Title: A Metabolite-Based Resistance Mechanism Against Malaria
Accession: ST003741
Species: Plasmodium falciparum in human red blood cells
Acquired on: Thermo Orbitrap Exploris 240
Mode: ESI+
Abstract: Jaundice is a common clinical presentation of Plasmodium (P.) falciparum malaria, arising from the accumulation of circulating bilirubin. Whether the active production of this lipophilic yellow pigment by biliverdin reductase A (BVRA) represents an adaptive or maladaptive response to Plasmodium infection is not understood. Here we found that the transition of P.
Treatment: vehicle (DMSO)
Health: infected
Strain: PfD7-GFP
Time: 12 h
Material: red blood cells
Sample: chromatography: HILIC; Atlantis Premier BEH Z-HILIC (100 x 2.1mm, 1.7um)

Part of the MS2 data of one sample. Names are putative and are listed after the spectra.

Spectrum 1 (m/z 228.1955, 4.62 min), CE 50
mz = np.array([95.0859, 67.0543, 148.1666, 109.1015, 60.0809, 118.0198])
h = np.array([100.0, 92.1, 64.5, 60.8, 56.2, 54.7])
ann = ["C7H11+", "C5H7+", "", "C8H13+", "C3H10N+", ""]
Spectrum 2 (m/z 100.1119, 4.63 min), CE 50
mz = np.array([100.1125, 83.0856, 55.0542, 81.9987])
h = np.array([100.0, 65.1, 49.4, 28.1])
ann = ["precursor", "C6H11+ loss of NH3", "C4H7+ loss of C2H7N", ""]
Spectrum 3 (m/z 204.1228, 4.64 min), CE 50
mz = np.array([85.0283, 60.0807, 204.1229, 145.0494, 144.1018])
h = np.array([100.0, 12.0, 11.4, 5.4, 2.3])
ann = ["C4H5O2+ acylcarnitine marker", "C3H10N+ protonated trimethylamine", "precursor", "C6H9O4+ loss of C3H9N", "C7H14NO2+ loss of C2H4O2"]
Spectrum 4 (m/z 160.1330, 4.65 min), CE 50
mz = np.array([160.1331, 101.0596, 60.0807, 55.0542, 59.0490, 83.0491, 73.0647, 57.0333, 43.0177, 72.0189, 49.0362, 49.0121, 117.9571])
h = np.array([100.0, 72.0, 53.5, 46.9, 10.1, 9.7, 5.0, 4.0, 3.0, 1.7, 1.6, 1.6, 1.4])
ann = ["precursor", "C5H9O2+ loss of C3H9N", "C3H10N+", "C4H7+", "C3H7O+", "C5H7O+ loss of C3H11NO", "C4H9O+ loss of C4H9NO", "C3H5O+", "C2H3O+", "", "", "", ""]
Spectrum 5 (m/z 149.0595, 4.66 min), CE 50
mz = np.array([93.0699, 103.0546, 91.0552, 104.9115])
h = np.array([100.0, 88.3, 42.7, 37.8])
ann = ["C7H9+ loss of C2O2", "C8H7+ loss of CH2O2", "", ""]

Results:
1 (228.1955): Composition C13H26NO2+; not identified further.
2 (100.1119): Composition C6H14N+; not identified further.
3 (204.1228): C9H17NO4, seen as [M+H]+. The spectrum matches Acetylcarnitine, [O-]C(=O)CC(C[N+](C)(C)C)OC(C)=O (MSI level 2). Stereochemistry is not determined.
4 (160.1330): Composition C8H18NO2+; not identified further.
5 (149.0595): Composition C9H9O2+; not identified further.
Ranked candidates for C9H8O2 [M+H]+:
3-Isochromanone, O=C1Cc2ccccc2CO1 (20%)
other (80%)
